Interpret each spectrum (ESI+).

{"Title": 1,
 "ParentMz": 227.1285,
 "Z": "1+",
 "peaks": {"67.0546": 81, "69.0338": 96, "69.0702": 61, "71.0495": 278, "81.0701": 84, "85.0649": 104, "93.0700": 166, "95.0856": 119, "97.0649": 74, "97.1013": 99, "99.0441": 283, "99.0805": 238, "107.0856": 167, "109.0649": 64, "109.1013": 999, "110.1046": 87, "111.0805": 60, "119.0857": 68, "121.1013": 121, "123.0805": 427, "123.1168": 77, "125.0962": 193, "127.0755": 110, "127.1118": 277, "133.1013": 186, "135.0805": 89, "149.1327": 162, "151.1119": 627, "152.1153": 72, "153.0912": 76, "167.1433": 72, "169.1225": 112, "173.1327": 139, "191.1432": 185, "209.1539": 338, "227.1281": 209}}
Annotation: Ion formula C12H19O4+; adduct and structure open. Possibly formed in the source. Observed at 2.1 min.
Fragment ions: 227.1281 C12H19O4+ (precursor); 169.1225 C10H17O2+ (C2H2O2 lost); 153.0912 C9H13O2+ (C3H6O2 lost); 151.1119 C10H15O+ (C2H4O3 lost); 149.1327 C11H17+ (CH2O4 lost); 127.1118 C8H15O+; 127.0755 C7H11O2+; 123.1168 C9H15+; 119.0857 C9H11+; 111.0805 C7H11O+; 109.1013 C8H13+; 109.0649 C7H9O+; 107.0856 C8H11+; 99.0805 C6H11O+; 99.0441 C5H7O2+; 97.1013 C7H13+; 97.0649 C6H9O+; 95.0856 C7H11+; 93.0700 C7H9+; 85.0649 C5H9O+; 81.0701 C6H9+; 71.0495 C4H7O+; 69.0702 C5H9+; 69.0338 C4H5O+; 67.0546 C5H7+

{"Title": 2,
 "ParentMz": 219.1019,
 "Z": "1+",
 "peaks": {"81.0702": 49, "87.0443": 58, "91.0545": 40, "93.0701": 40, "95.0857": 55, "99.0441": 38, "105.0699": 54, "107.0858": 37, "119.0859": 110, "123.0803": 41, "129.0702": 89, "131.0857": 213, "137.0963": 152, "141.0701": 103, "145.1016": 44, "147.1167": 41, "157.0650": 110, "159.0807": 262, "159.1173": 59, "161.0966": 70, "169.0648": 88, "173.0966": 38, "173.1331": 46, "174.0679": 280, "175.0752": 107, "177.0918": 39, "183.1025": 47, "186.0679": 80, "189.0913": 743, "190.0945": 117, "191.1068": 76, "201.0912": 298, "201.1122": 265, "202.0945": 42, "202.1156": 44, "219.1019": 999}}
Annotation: Ion formula C13H15O3+; adduct and structure open. Observed at 2.1 min.
Fragment ions: 219.1019 C13H15O3+ (precursor); 201.0912 C13H13O2+ (H2O lost); 191.1068 C12H15O2+ (CO lost); 189.0913 C12H13O2+ (CH2O lost); 186.0679 C12H10O2+•; 177.0918 C11H13O2+ (C2H2O lost); 175.0752 C11H11O2+ (C2H4O lost); 174.0679 C11H10O2+•; 173.0966 C12H13O+ (CH2O2 lost); 169.0648 C12H9O+ (CH6O2 lost); 161.0966 C11H13O+ (C2H2O2 lost); 159.0807 C11H11O+ (C2H4O2 lost); 157.0650 C11H9O+ (C2H6O2 lost); 147.1167 C11H15+ (C2O3 lost); 145.1016 C11H13+ (C2H2O3 lost); 141.0701 C11H9+ (C2H6O3 lost); 137.0963 C9H13O+ (C4H2O2 lost); 131.0857 C10H11+ (C3H4O3 lost); 129.0702 C10H9+ (C3H6O3 lost); 119.0859 C9H11+; 107.0858 C8H11+; 105.0699 C8H9+; 99.0441 C5H7O2+; 95.0857 C7H11+; 93.0701 C7H9+; 91.0545 C7H7+; 87.0443 C4H7O2+; 81.0702 C6H9+

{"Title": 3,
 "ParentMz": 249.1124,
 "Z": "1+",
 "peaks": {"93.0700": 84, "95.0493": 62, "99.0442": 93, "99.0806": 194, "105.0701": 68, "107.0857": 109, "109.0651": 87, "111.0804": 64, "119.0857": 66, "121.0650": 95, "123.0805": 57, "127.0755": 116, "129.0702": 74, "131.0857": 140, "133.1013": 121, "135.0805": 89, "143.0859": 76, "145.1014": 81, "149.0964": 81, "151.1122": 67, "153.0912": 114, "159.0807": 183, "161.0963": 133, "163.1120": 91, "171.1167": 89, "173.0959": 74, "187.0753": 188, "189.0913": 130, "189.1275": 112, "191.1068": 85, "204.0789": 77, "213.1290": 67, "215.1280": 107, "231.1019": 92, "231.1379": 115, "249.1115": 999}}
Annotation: Ion formula C14H17O4+; adduct and structure open. Observed at 2.2 min.
Fragment ions: 249.1115 C14H17O4+ (precursor); 231.1019 C14H15O3+ (H2O lost); 204.0789 C12H12O3+•; 191.1068 C12H15O2+ (C2H2O2 lost); 189.0913 C12H13O2+ (C2H4O2 lost); 187.0753 C12H11O2+ (C2H6O2 lost); 173.0959 C12H13O+ (C2H4O3 lost); 171.1167 C13H15+ (CH2O4 lost); 163.1120 C11H15O+ (C3H2O3 lost); 161.0963 C11H13O+ (C3H4O3 lost); 159.0807 C11H11O+ (C3H6O3 lost); 153.0912 C9H13O2+ (C5H4O2 lost); 151.1122 C10H15O+ (C4H2O3 lost); 145.1014 C11H13+; 143.0859 C11H11+; 131.0857 C10H11+; 129.0702 C10H9+; 127.0755 C7H11O2+; 121.0650 C8H9O+; 119.0857 C9H11+; 111.0804 C7H11O+; 109.0651 C7H9O+; 107.0857 C8H11+; 105.0701 C8H9+; 99.0806 C6H11O+; 99.0442 C5H7O2+; 95.0493 C6H7O+; 93.0700 C7H9+

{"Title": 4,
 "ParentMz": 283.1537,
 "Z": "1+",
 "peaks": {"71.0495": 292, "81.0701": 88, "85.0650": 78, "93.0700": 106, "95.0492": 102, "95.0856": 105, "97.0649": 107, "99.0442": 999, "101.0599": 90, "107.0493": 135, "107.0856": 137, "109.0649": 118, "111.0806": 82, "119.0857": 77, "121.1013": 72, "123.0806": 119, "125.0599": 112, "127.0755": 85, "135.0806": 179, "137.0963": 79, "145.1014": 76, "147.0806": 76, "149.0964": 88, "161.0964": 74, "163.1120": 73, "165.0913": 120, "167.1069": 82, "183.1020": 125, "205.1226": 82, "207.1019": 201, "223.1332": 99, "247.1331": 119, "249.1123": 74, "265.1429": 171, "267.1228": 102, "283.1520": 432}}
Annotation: Ion formula C15H23O5+; adduct and structure open. Observed at 2.2 min.
Fragment ions: 283.1520 C15H23O5+ (precursor); 267.1228 C14H19O5+ (CH4 lost); 265.1429 C15H21O4+ (H2O lost); 249.1123 C14H17O4+ (CH6O lost); 247.1331 C15H19O3+ (2 H2O lost); 223.1332 C13H19O3+ (C2H4O2 lost); 207.1019 C12H15O3+ (C3H8O2 lost); 205.1226 C13H17O2+ (C2H6O3 lost); 183.1020 C10H15O3+; 167.1069 C10H15O2+; 165.0913 C10H13O2+; 163.1120 C11H15O+; 161.0964 C11H13O+; 147.0806 C10H11O+; 145.1014 C11H13+; 137.0963 C9H13O+; 127.0755 C7H11O2+; 125.0599 C7H9O2+; 119.0857 C9H11+; 111.0806 C7H11O+; 109.0649 C7H9O+; 107.0856 C8H11+; 107.0493 C7H7O+; 101.0599 C5H9O2+; 99.0442 C5H7O2+; 97.0649 C6H9O+; 95.0856 C7H11+; 95.0492 C6H7O+; 93.0700 C7H9+; 85.0650 C5H9O+; 81.0701 C6H9+; 71.0495 C4H7O+

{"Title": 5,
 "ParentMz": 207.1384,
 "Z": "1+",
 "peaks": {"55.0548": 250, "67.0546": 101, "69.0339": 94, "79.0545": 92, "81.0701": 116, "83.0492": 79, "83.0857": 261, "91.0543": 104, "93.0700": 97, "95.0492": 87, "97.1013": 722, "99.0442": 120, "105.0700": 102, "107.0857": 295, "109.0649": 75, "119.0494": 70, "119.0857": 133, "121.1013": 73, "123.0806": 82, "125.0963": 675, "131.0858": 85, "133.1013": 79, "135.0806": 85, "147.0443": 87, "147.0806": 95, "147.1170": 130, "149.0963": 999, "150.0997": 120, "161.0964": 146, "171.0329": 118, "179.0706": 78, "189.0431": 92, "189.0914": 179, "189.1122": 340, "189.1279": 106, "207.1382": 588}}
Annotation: Ion formula C13H19O2+; adduct and structure open. Observed at 2.2 min.
Fragment ions: 207.1382 C13H19O2+ (precursor); 189.1279 C13H17O+ (H2O lost); 161.0964 C11H13O+ (C2H6O lost); 147.1170 C11H15+ (C2H4O2 lost); 147.0806 C10H11O+ (C3H8O lost); 131.0858 C10H11+ (C3H8O2 lost); 119.0857 C9H11+ (C4H8O2 lost); 119.0494 C8H7O+ (C5H12O lost); 109.0649 C7H9O+ (C6H10O lost); 107.0857 C8H11+; 105.0700 C8H9+; 99.0442 C5H7O2+; 97.1013 C7H13+; 95.0492 C6H7O+; 93.0700 C7H9+; 91.0543 C7H7+; 83.0857 C6H11+; 83.0492 C5H7O+; 81.0701 C6H9+; 79.0545 C6H7+; 69.0339 C4H5O+; 67.0546 C5H7+; 55.0548 C4H7+

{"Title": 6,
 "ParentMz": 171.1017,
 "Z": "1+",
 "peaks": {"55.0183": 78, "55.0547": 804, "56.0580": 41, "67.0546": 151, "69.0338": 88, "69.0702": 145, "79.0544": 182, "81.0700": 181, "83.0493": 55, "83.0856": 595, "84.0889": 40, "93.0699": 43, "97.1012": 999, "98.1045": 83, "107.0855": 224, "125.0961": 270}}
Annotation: Ion formula C9H15O3+; adduct and structure open. Likely class: Lactones. Observed at 2.2 min.
Fragment ions: 107.0855 C8H11+ (CH2O2 + H2O lost); 97.1012 C7H13+ (C2H2O3 lost); 93.0699 C7H9+ (C2H6O3 lost); 83.0856 C6H11+ (C3H4O3 lost); 83.0493 C5H7O+ (C4H8O2 lost); 81.0700 C6H9+ (C3H6O3 lost); 79.0544 C6H7+ (C3H8O3 lost); 69.0702 C5H9+; 69.0338 C4H5O+; 67.0546 C5H7+; 55.0547 C4H7+; 55.0183 C3H3O+

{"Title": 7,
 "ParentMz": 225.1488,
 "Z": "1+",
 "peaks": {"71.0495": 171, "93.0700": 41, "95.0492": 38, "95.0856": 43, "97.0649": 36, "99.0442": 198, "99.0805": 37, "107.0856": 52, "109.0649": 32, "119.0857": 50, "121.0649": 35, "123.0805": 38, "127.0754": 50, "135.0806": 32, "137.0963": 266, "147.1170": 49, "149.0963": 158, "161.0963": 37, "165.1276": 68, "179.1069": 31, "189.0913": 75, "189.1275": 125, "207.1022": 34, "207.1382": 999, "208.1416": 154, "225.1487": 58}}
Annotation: Ion formula C13H21O3+; adduct and structure open. Observed at 2.3 min.
Fragment ions: 225.1487 C13H21O3+ (precursor); 207.1382 C13H19O2+ (H2O lost); 189.1275 C13H17O+ (2 H2O lost); 165.1276 C11H17O+ (C2H4O2 lost); 147.1170 C11H15+ (C2H6O3 lost); 137.0963 C9H13O+ (C4H8O2 lost); 127.0754 C7H11O2+ (C6H10O lost); 119.0857 C9H11+; 107.0856 C8H11+; 99.0442 C5H7O2+; 95.0856 C7H11+; 93.0700 C7H9+; 71.0495 C4H7O+

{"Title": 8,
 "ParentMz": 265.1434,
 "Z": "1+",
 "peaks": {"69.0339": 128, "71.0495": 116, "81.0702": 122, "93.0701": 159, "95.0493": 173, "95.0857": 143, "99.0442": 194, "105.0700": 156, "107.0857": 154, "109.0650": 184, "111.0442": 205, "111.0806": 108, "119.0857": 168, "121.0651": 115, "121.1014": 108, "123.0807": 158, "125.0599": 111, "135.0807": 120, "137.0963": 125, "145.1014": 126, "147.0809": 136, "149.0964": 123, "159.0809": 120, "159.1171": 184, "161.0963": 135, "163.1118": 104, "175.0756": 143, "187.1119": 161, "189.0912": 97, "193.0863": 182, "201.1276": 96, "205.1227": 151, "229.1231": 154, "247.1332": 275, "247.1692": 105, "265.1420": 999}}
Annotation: Ion formula C15H21O4+; adduct and structure open. Observed at 2.4 min.
Fragment ions: 265.1420 C15H21O4+ (precursor); 247.1332 C15H19O3+ (H2O lost); 229.1231 C15H17O2+ (2 H2O lost); 205.1227 C13H17O2+ (C2H4O2 lost); 201.1276 C14H17O+ (CH2O2 + H2O lost); 193.0863 C11H13O3+ (C4H8O lost); 189.0912 C12H13O2+ (C3H8O2 lost); 187.1119 C13H15O+ (C2H6O3 lost); 175.0756 C11H11O2+ (C4H10O2 lost); 163.1118 C11H15O+; 161.0963 C11H13O+; 159.1171 C12H15+; 159.0809 C11H11O+; 147.0809 C10H11O+; 145.1014 C11H13+; 137.0963 C9H13O+; 125.0599 C7H9O2+; 121.0651 C8H9O+; 119.0857 C9H11+; 111.0806 C7H11O+; 111.0442 C6H7O2+; 109.0650 C7H9O+; 107.0857 C8H11+; 105.0700 C8H9+; 99.0442 C5H7O2+; 95.0857 C7H11+; 95.0493 C6H7O+; 93.0701 C7H9+; 81.0702 C6H9+; 71.0495 C4H7O+; 69.0339 C4H5O+

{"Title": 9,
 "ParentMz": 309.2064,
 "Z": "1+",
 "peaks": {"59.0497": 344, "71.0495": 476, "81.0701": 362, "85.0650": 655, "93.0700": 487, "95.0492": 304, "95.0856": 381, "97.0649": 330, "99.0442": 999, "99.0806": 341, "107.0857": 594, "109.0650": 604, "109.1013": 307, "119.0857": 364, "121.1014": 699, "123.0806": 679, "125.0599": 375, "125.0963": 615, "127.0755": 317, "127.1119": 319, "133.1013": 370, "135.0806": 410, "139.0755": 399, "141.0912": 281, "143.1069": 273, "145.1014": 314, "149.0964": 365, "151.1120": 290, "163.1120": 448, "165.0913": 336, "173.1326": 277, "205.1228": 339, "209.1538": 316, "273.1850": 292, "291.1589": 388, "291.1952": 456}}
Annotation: Ion formula C18H29O4+; adduct and structure open. Observed at 2.4 min.
Fragment ions: 291.1952 C18H27O3+ (H2O lost); 273.1850 C18H25O2+ (2 H2O lost); 209.1538 C13H21O2+; 205.1228 C13H17O2+; 173.1326 C13H17+; 165.0913 C10H13O2+; 163.1120 C11H15O+; 151.1120 C10H15O+; 145.1014 C11H13+; 143.1069 C8H15O2+; 141.0912 C8H13O2+; 139.0755 C8H11O2+; 127.1119 C8H15O+; 127.0755 C7H11O2+; 125.0599 C7H9O2+; 119.0857 C9H11+; 109.1013 C8H13+; 109.0650 C7H9O+; 107.0857 C8H11+; 99.0806 C6H11O+; 99.0442 C5H7O2+; 97.0649 C6H9O+; 95.0856 C7H11+; 95.0492 C6H7O+; 93.0700 C7H9+; 85.0650 C5H9O+; 81.0701 C6H9+; 71.0495 C4H7O+; 59.0497 C3H7O+

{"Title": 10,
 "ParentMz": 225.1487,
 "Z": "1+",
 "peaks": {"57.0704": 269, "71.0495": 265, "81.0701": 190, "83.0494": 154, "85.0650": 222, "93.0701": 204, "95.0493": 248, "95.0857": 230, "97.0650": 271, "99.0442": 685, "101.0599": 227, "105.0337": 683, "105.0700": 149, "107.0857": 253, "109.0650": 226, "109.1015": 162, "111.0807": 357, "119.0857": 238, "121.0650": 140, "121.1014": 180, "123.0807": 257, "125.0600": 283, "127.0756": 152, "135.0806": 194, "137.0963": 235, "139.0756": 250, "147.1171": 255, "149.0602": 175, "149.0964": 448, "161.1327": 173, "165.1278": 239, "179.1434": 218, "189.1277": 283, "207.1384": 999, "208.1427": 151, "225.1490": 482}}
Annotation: Ion formula C13H21O3+; adduct and structure open. Observed at 2.4 min.
Fragment ions: 225.1490 C13H21O3+ (precursor); 207.1384 C13H19O2+ (H2O lost); 189.1277 C13H17O+ (2 H2O lost); 179.1434 C12H19O+ (CH2O2 lost); 165.1278 C11H17O+ (C2H4O2 lost); 161.1327 C12H17+ (CH2O2 + H2O lost); 147.1171 C11H15+ (C2H6O3 lost); 139.0756 C8H11O2+ (C5H10O lost); 137.0963 C9H13O+ (C4H8O2 lost); 127.0756 C7H11O2+ (C6H10O lost); 125.0600 C7H9O2+; 121.0650 C8H9O+; 119.0857 C9H11+; 111.0807 C7H11O+; 109.1015 C8H13+; 109.0650 C7H9O+; 107.0857 C8H11+; 105.0700 C8H9+; 105.0337 C7H5O+; 101.0599 C5H9O2+; 99.0442 C5H7O2+; 97.0650 C6H9O+; 95.0857 C7H11+; 95.0493 C6H7O+; 93.0701 C7H9+; 85.0650 C5H9O+; 83.0494 C5H7O+; 81.0701 C6H9+; 71.0495 C4H7O+; 57.0704 C4H9+

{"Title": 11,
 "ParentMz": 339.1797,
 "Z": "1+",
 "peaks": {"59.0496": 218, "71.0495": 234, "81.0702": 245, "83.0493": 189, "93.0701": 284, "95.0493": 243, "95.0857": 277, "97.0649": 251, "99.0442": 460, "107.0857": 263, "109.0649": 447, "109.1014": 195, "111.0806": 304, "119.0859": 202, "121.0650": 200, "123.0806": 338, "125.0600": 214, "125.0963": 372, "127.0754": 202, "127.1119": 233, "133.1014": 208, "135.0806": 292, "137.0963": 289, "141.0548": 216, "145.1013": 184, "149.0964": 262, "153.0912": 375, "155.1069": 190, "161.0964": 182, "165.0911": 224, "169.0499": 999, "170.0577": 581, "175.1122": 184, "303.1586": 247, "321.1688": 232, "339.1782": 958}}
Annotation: Tentative composition C18H27O6+. Observed at 2.5 min.
Fragment ions: 339.1782 C18H27O6+ (precursor); 321.1688 C18H25O5+ (H2O lost); 303.1586 C18H23O4+ (2 H2O lost); 175.1122 C12H15O+; 170.0577 C8H10O4+•; 169.0499 C8H9O4+; 165.0911 C10H13O2+; 161.0964 C11H13O+; 155.1069 C9H15O2+; 153.0912 C9H13O2+; 145.1013 C11H13+; 141.0548 C7H9O3+; 137.0963 C9H13O+; 127.1119 C8H15O+; 127.0754 C7H11O2+; 125.0600 C7H9O2+; 121.0650 C8H9O+; 119.0859 C9H11+; 111.0806 C7H11O+; 109.1014 C8H13+; 109.0649 C7H9O+; 107.0857 C8H11+; 99.0442 C5H7O2+; 97.0649 C6H9O+; 95.0857 C7H11+; 95.0493 C6H7O+; 93.0701 C7H9+; 83.0493 C5H7O+; 81.0702 C6H9+; 71.0495 C4H7O+; 59.0496 C3H7O+

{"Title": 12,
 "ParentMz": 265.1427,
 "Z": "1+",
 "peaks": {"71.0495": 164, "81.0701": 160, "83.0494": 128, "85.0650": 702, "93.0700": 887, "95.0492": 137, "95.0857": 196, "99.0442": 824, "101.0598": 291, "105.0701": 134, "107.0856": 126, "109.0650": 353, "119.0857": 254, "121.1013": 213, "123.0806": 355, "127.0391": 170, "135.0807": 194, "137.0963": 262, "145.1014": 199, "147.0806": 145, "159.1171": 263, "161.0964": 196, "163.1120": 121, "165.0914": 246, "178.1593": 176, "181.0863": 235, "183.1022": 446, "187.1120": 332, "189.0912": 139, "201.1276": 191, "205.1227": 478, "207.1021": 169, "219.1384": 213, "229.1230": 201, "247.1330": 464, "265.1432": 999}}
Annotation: Ion formula C15H21O4+; adduct and structure open. Observed at 2.5 min.
Fragment ions: 265.1432 C15H21O4+ (precursor); 247.1330 C15H19O3+ (H2O lost); 229.1230 C15H17O2+ (2 H2O lost); 219.1384 C14H19O2+ (CH2O2 lost); 207.1021 C12H15O3+ (C3H6O lost); 205.1227 C13H17O2+ (C2H4O2 lost); 201.1276 C14H17O+ (CH2O2 + H2O lost); 189.0912 C12H13O2+ (C3H8O2 lost); 187.1120 C13H15O+ (C2H6O3 lost); 183.1022 C10H15O3+ (C5H6O lost); 181.0863 C10H13O3+ (C5H8O lost); 165.0914 C10H13O2+; 163.1120 C11H15O+; 161.0964 C11H13O+; 159.1171 C12H15+; 147.0806 C10H11O+; 145.1014 C11H13+; 137.0963 C9H13O+; 127.0391 C6H7O3+; 119.0857 C9H11+; 109.0650 C7H9O+; 107.0856 C8H11+; 105.0701 C8H9+; 101.0598 C5H9O2+; 99.0442 C5H7O2+; 95.0857 C7H11+; 95.0492 C6H7O+; 93.0700 C7H9+; 85.0650 C5H9O+; 83.0494 C5H7O+; 81.0701 C6H9+; 71.0495 C4H7O+

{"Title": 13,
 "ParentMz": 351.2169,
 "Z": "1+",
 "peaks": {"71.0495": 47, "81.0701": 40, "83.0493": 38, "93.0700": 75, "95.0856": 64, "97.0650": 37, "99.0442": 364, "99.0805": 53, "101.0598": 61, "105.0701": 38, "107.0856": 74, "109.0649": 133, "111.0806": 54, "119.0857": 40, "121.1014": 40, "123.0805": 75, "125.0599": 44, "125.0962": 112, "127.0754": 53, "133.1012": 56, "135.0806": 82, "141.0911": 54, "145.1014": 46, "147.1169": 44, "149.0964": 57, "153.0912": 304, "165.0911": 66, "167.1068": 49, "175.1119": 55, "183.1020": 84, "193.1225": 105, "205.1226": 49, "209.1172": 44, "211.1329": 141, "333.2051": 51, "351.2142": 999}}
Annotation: Ion formula C20H31O5+; adduct and structure open. Observed at 2.6 min.
Fragment ions: 351.2142 C20H31O5+ (precursor); 333.2051 C20H29O4+ (H2O lost); 211.1329 C12H19O3+; 209.1172 C12H17O3+; 205.1226 C13H17O2+; 193.1225 C12H17O2+; 183.1020 C10H15O3+; 175.1119 C12H15O+; 167.1068 C10H15O2+; 165.0911 C10H13O2+; 153.0912 C9H13O2+; 147.1169 C11H15+; 145.1014 C11H13+; 141.0911 C8H13O2+; 127.0754 C7H11O2+; 125.0599 C7H9O2+; 119.0857 C9H11+; 111.0806 C7H11O+; 109.0649 C7H9O+; 107.0856 C8H11+; 105.0701 C8H9+; 101.0598 C5H9O2+; 99.0805 C6H11O+; 99.0442 C5H7O2+; 97.0650 C6H9O+; 95.0856 C7H11+; 93.0700 C7H9+; 83.0493 C5H7O+; 81.0701 C6H9+; 71.0495 C4H7O+

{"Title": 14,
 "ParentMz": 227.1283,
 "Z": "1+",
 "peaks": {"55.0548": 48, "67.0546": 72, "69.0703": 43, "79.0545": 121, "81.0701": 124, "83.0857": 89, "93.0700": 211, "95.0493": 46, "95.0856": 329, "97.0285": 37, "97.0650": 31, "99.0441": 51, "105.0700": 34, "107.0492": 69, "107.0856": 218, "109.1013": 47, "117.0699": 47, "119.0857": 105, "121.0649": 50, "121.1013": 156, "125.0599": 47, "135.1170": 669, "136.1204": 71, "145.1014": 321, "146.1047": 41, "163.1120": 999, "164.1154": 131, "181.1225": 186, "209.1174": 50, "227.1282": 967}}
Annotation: Level 3: related to the [M+H]+ ion of Dodecanedioic acid, O=C(O)CCCCCCCCCCC(=O)O, with -H4 (-4.0313 Da). Likely C12H18O4, observed as [M+H]+. Treat the relationship as a lead only. Observed at 2.6 min.
Fragment ions: 227.1282 C12H19O4+ (precursor); 209.1174 C12H17O3+ (H2O lost); 181.1225 C11H17O2+ (CH2O2 lost); 163.1120 C11H15O+ (CH2O2 + H2O lost); 145.1014 C11H13+ (CH6O4 lost); 135.1170 C10H15+ (C2H4O4 lost); 125.0599 C7H9O2+; 121.0649 C8H9O+; 119.0857 C9H11+; 117.0699 C9H9+; 109.1013 C8H13+; 107.0856 C8H11+; 107.0492 C7H7O+; 105.0700 C8H9+; 97.0650 C6H9O+; 97.0285 C5H5O2+; 95.0856 C7H11+; 95.0493 C6H7O+; 93.0700 C7H9+; 83.0857 C6H11+; 81.0701 C6H9+; 79.0545 C6H7+; 69.0703 C5H9+; 67.0546 C5H7+; 55.0548 C4H7+

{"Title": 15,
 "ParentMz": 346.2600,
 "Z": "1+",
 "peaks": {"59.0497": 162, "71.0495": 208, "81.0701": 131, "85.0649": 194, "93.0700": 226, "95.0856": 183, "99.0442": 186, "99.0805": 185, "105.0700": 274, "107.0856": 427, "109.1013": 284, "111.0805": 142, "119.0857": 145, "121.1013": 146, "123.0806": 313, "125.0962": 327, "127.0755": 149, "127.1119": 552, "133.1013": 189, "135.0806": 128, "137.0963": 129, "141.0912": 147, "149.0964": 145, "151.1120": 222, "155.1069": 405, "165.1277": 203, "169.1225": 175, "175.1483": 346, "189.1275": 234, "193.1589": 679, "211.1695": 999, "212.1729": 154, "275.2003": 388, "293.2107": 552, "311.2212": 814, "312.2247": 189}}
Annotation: Ion C18H36NO5+, likely [M+NH4]+ of C18H32O5; structure open. Observed at 2.7 min.
Fragment ions: 311.2212 C18H31O4+ (H2O + NH3 lost); 293.2107 C18H29O3+ (2 H2O + NH3 lost); 275.2003 C18H27O2+ (H9NO3 lost); 211.1695 C13H23O2+; 189.1275 C13H17O+; 175.1483 C13H19+; 169.1225 C10H17O2+; 165.1277 C11H17O+; 155.1069 C9H15O2+; 151.1120 C10H15O+; 141.0912 C8H13O2+; 137.0963 C9H13O+; 127.1119 C8H15O+; 127.0755 C7H11O2+; 119.0857 C9H11+; 111.0805 C7H11O+; 109.1013 C8H13+; 107.0856 C8H11+; 105.0700 C8H9+; 99.0805 C6H11O+; 99.0442 C5H7O2+; 95.0856 C7H11+; 93.0700 C7H9+; 85.0649 C5H9O+; 81.0701 C6H9+; 71.0495 C4H7O+; 59.0497 C3H7O+

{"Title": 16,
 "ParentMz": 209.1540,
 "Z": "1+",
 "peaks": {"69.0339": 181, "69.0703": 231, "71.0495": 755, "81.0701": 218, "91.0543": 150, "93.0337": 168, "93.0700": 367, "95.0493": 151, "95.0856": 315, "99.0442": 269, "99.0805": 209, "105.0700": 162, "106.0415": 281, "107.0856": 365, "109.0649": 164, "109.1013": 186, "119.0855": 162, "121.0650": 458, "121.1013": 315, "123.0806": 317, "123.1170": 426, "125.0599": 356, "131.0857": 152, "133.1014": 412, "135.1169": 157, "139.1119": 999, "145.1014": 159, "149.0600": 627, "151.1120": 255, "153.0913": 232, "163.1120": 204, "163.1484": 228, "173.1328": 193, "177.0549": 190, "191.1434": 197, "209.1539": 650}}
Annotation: Ion C13H21O2+, likely [M+H]+ of C13H20O2; structure open. Observed at 2.7 min.
Fragment ions: 209.1539 C13H21O2+ (precursor); 191.1434 C13H19O+ (H2O lost); 173.1328 C13H17+ (2 H2O lost); 163.1484 C12H19+ (CH2O2 lost); 163.1120 C11H15O+ (C2H6O lost); 153.0913 C9H13O2+ (C4H8 lost); 151.1120 C10H15O+ (C3H6O lost); 145.1014 C11H13+ (C2H8O2 lost); 139.1119 C9H15O+ (C4H6O lost); 135.1169 C10H15+ (C3H6O2 lost); 131.0857 C10H11+ (C3H10O2 lost); 125.0599 C7H9O2+ (C6H12 lost); 123.1170 C9H15+ (C4H6O2 lost); 121.0650 C8H9O+ (C5H12O lost); 119.0855 C9H11+ (C4H10O2 lost); 109.1013 C8H13+; 109.0649 C7H9O+; 107.0856 C8H11+; 106.0415 C7H6O+•; 105.0700 C8H9+; 99.0805 C6H11O+; 99.0442 C5H7O2+; 95.0856 C7H11+; 95.0493 C6H7O+; 93.0700 C7H9+; 93.0337 C6H5O+; 91.0543 C7H7+; 81.0701 C6H9+; 71.0495 C4H7O+; 69.0703 C5H9+; 69.0339 C4H5O+

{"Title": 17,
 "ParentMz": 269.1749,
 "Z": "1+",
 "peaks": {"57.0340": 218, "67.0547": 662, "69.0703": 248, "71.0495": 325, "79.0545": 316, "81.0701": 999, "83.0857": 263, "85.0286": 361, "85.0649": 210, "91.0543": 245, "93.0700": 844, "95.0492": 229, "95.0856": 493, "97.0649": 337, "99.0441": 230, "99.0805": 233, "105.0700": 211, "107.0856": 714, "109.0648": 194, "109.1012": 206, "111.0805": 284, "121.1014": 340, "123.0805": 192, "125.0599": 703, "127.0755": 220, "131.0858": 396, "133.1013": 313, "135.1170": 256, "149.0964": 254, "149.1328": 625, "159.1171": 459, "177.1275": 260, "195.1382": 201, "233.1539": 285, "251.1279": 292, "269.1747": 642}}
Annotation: Ion formula C15H25O4+; adduct and structure open. Observed at 2.7 min.
Fragment ions: 269.1747 C15H25O4+ (precursor); 233.1539 C15H21O2+ (2 H2O lost); 195.1382 C12H19O2+ (C3H6O2 lost); 177.1275 C12H17O+ (C3H8O3 lost); 159.1171 C12H15+; 149.1328 C11H17+; 135.1170 C10H15+; 131.0858 C10H11+; 127.0755 C7H11O2+; 125.0599 C7H9O2+; 111.0805 C7H11O+; 109.1012 C8H13+; 109.0648 C7H9O+; 107.0856 C8H11+; 105.0700 C8H9+; 99.0805 C6H11O+; 99.0441 C5H7O2+; 97.0649 C6H9O+; 95.0856 C7H11+; 95.0492 C6H7O+; 93.0700 C7H9+; 91.0543 C7H7+; 85.0649 C5H9O+; 85.0286 C4H5O2+; 83.0857 C6H11+; 81.0701 C6H9+; 79.0545 C6H7+; 71.0495 C4H7O+; 69.0703 C5H9+; 67.0547 C5H7+; 57.0340 C3H5O+

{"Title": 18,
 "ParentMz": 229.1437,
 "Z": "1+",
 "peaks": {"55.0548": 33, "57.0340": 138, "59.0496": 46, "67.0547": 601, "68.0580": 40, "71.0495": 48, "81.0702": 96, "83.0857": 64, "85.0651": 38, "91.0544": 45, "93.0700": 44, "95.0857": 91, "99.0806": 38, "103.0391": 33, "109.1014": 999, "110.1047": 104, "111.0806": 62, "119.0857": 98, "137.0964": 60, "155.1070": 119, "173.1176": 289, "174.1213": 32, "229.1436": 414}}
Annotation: Ion formula C12H21O4+; adduct and structure open. Observed at 2.8 min.
Fragment ions: 229.1436 C12H21O4+ (precursor); 173.1176 C9H17O3+ (C3H4O lost); 155.1070 C9H15O2+ (C3H6O2 lost); 137.0964 C9H13O+ (C3H8O3 lost); 119.0857 C9H11+; 111.0806 C7H11O+; 109.1014 C8H13+; 95.0857 C7H11+; 93.0700 C7H9+; 91.0544 C7H7+; 83.0857 C6H11+; 81.0702 C6H9+; 71.0495 C4H7O+; 67.0547 C5H7+; 59.0496 C3H7O+; 57.0340 C3H5O+

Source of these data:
Organism or sample type: Homo sapiens
MS platform: Q Exactive
Sample metadata: time: day 3; extract: ethanol-water (9:1); material: colostrum; method: C18 reverse phase, positive ESI, Q Exactive
Tags: SEED, untargeted metabolomics, fecal
Accession: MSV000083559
